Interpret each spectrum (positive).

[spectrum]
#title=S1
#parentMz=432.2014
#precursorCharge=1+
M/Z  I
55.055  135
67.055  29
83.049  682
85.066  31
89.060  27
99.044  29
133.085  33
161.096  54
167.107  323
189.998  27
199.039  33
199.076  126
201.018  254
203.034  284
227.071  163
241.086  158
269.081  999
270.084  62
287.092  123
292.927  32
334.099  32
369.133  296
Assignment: C23H30NO7+; most likely C23H26O7 as [M+NH4]+. No structure assigned. Retention 8.1 min.
Structure candidates for C23H26O7 [M+NH4]+, most likely first: CC=C(C)C(=O)OC(COc1c2occc2cc2ccc(=O)oc12)C(C)(C)OCC (in silico) 0.17 | not listed 0.83

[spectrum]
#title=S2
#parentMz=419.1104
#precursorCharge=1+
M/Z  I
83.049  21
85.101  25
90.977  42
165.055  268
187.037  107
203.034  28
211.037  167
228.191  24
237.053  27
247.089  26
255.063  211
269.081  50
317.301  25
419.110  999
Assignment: C22H20NaO7+; most likely C22H20O7 as [M+Na]+. No structure assigned. Retention 8.1 min.
Structure candidates for C22H20O7 [M+Na]+, most likely first: CC=CC1=CC2=CC(=O)C(C)(OC(=O)c3c(C)cc(O)cc3OC)C(=O)C2=CO1 0.30 | not listed 0.70

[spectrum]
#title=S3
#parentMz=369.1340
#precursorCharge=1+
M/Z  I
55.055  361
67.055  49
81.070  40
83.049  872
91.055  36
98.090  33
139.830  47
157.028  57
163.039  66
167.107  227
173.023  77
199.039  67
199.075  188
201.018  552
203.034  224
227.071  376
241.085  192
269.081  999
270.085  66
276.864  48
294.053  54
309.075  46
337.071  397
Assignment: The ion is C21H21O6+. Retention 8.1 min.

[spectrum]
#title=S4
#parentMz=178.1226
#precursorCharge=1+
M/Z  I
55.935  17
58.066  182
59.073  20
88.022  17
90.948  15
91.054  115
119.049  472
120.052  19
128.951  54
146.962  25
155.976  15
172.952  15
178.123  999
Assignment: The ion is C11H16NO+. Retention 8.1 min.
Structure candidates for C11H16NO [M]+, most likely first: (3-formylphenyl)methyl-trimethylazanium, C[N+](C)(C)Cc1cccc(C=O)c1 0.34 | (2-formylphenyl)methyl-trimethylazanium, C[N+](C)(C)Cc1ccccc1C=O 0.27 | trimethyl(phenacyl)azanium, C[N+](C)(C)CC(=O)c1ccccc1 0.16 | (4-formylphenyl)methyl-trimethylazanium, C[N+](C)(C)Cc1ccc(C=O)cc1 0.04 | not listed 0.19

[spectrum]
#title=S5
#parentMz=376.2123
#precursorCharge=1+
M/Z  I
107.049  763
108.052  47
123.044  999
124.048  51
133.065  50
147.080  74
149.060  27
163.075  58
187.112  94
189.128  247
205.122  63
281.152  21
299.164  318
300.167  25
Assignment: C21H30NO5+; most likely C21H26O5 as [M+NH4]+. No structure assigned. Retention 8.2 min.
Structure candidates for C21H26O5 [M+NH4]+, most likely first: CC(=O)OC(CCCCc1ccc(O)cc1)CCc1ccc(O)c(O)c1 0.47 | CC(=O)OC(CCCCc1ccc(O)c(O)c1)CCc1ccc(O)cc1 0.10 | not listed 0.43

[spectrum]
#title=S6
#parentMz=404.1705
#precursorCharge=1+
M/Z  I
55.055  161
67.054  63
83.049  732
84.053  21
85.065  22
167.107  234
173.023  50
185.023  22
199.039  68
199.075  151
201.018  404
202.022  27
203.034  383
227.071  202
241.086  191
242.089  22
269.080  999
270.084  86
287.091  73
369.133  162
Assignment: [M+NH4]+, C21H22O7, c1c2ccoc2c(OCC(OC(=O)C(C)=CC)C(C)(C)O)c2oc(=O)ccc12, [3-hydroxy-3-methyl-1-(7-oxofuro[3,2-g]chromen-9-yl)oxybutan-2-yl] (Z)-2-methylbut-2-enoate [level 2] Could also be [3-hydroxy-2-methyl-4-(7-oxofuro[3,2-g]chromen-9-yl)oxybutan-2-yl] (Z)-2-methylbut-2-enoate (CC=C(C)C(=O)OC(C)(C)C(O)COc1c2occc2cc2ccc(=O)oc12). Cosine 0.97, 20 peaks. Retention 8.2 min.

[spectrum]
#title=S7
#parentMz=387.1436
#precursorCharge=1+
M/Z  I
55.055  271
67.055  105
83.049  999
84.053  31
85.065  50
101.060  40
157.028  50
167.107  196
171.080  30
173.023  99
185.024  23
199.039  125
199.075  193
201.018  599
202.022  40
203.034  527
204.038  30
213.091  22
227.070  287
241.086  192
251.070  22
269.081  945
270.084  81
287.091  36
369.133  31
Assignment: CC=C(C)C(=O)OC(COc1c2occc2cc2ccc(=O)oc12)C(C)(C)O or a close isomer (C21H22O7, [M+H]+). Retention 8.3 min.
Structure candidates for C21H22O7 [M+H]+, most likely first: CC=C(C)C(=O)OC(COc1c2occc2cc2ccc(=O)oc12)C(C)(C)O 0.27 | Heraclenol 2'-O-senecioate, CC(C)=CC(=O)OC(COc1c2occc2cc2ccc(=O)oc12)C(C)(C)O 0.16 | CC=C(C)C(=O)OC(C)(C)C(O)COc1c2occc2cc2ccc(=O)oc12 0.06 | not listed 0.51

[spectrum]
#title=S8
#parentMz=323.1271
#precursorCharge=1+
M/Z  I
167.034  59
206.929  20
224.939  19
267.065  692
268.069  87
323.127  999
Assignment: Licoflavone A, CC(C)=CCc1cc2c(=O)cc(-c3ccc(O)cc3)oc2cc1O or a close isomer (C20H18O4, [M+H]+). Retention 8.3 min.

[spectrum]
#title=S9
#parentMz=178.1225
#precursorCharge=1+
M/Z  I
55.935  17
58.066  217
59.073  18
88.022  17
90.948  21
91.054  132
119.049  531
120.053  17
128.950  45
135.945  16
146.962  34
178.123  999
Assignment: The ion is C11H16NO+. Retention 8.3 min.
Structure candidates for C11H16NO [M]+, most likely first: (3-formylphenyl)methyl-trimethylazanium, C[N+](C)(C)Cc1cccc(C=O)c1 0.34 | (2-formylphenyl)methyl-trimethylazanium, C[N+](C)(C)Cc1ccccc1C=O 0.27 | trimethyl(phenacyl)azanium, C[N+](C)(C)CC(=O)c1ccccc1 0.16 | (4-formylphenyl)methyl-trimethylazanium, C[N+](C)(C)Cc1ccc(C=O)cc1 0.04 | not listed 0.19

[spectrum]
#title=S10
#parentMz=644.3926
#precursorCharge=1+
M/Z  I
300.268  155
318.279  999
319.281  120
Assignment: Unknown. Retention 8.3 min.

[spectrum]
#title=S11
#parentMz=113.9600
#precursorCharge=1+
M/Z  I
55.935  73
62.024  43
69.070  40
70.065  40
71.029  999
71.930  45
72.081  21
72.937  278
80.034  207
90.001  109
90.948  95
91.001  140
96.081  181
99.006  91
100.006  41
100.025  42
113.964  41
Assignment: Not annotated. Retention 8.3 min.

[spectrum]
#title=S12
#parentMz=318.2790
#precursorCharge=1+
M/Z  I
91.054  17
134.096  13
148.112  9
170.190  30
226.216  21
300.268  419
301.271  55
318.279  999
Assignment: C21H35NO, [M+H]+: Preussin or an isomer (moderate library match). CCCCCCCCCC1CC(O)C(Cc2ccccc2)N1C May be an in-source fragment of S10. Retention 8.4 min.

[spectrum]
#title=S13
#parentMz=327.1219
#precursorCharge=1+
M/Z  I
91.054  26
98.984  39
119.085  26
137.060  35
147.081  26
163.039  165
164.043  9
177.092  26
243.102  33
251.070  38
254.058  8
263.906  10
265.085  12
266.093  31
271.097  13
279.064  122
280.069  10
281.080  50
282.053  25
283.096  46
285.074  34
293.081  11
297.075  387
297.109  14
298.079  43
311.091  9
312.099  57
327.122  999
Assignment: The ion is C19H19O5+. Possibly formed in the source. Retention 8.4 min.

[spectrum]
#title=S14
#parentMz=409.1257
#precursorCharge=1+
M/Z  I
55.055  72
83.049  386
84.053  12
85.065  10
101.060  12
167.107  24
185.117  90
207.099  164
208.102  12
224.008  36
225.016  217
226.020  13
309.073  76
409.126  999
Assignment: The ion is C21H22NaO7+. Possibly formed in the source. Retention 8.4 min.

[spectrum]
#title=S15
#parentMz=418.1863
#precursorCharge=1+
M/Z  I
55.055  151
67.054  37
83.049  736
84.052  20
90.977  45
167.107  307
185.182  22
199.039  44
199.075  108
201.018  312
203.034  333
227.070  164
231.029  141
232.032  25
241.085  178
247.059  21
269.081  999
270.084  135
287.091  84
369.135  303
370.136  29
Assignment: C22H28NO7+; most likely C22H24O7 as [M+NH4]+. No structure assigned. Retention 8.4 min.
Structure candidates for C22H24O7 [M+NH4]+, most likely first: CC=C(C)C(=O)OC(COc1c2occc2cc2ccc(=O)oc12)C(C)(C)OC (in silico) 0.17 | not listed 0.83

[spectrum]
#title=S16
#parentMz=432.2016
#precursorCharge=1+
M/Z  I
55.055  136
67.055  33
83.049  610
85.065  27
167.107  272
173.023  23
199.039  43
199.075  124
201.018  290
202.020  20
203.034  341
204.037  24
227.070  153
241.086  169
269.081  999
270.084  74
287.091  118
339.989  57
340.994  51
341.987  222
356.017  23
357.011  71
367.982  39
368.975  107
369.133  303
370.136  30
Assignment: C23H30NO7+; most likely C23H26O7 as [M+NH4]+. No structure assigned. Retention 8.4 min.
Structure candidates for C23H26O7 [M+NH4]+, most likely first: CC=C(C)C(=O)OC(COc1c2occc2cc2ccc(=O)oc12)C(C)(C)OCC (in silico) 0.17 | not listed 0.83

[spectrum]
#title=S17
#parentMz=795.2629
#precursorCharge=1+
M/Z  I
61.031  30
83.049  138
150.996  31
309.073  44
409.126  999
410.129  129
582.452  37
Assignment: The ion is C42H44NaO14+. Retention 8.4 min.

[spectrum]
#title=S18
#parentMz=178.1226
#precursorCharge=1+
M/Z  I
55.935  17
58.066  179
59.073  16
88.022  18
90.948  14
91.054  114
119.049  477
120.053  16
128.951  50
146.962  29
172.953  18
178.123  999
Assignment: The ion is C11H16NO+. Retention 8.5 min.
Structure candidates for C11H16NO [M]+, most likely first: (3-formylphenyl)methyl-trimethylazanium, C[N+](C)(C)Cc1cccc(C=O)c1 0.34 | (2-formylphenyl)methyl-trimethylazanium, C[N+](C)(C)Cc1ccccc1C=O 0.27 | trimethyl(phenacyl)azanium, C[N+](C)(C)CC(=O)c1ccccc1 0.16 | (4-formylphenyl)methyl-trimethylazanium, C[N+](C)(C)Cc1ccc(C=O)cc1 0.04 | not listed 0.19

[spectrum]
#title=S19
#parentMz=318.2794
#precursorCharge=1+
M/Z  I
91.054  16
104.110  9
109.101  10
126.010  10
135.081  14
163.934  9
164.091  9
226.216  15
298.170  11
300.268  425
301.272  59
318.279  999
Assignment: The ion is C21H36NO+. Retention 8.6 min.

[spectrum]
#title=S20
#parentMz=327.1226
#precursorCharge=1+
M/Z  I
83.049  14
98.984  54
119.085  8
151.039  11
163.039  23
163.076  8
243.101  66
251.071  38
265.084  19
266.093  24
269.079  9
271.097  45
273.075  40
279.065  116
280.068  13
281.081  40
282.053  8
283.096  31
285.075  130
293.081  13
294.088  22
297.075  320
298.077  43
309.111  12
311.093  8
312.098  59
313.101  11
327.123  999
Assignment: The ion is C19H19O5+. Retention 8.6 min.

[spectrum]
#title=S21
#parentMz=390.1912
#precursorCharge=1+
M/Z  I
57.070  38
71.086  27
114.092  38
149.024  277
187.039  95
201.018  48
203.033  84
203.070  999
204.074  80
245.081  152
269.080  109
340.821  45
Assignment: The ion is C21H28NO6+. Retention 8.7 min.

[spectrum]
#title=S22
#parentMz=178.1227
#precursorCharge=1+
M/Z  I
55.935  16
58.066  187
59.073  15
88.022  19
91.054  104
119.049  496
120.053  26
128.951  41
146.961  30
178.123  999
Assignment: The ion is C11H16NO+. Likely class: Benzene and substituted derivatives. Retention 8.7 min.
Structure candidates for C11H16NO [M]+, most likely first: (3-formylphenyl)methyl-trimethylazanium, C[N+](C)(C)Cc1cccc(C=O)c1 0.18 | (2-formylphenyl)methyl-trimethylazanium, C[N+](C)(C)Cc1ccccc1C=O 0.18 | trimethyl(phenacyl)azanium, C[N+](C)(C)CC(=O)c1ccccc1 0.16 | (4-formylphenyl)methyl-trimethylazanium, C[N+](C)(C)Cc1ccc(C=O)cc1 0.04 | not listed 0.44

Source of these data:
Acquired on: Q-Exactive plus
Study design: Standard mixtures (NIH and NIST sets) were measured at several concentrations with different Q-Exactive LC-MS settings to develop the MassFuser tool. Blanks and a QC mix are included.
Run type: standard
Dose: concentration level 2
Method: MS1 resolution 17K, TOP8
Material: NIH standard mixture
Data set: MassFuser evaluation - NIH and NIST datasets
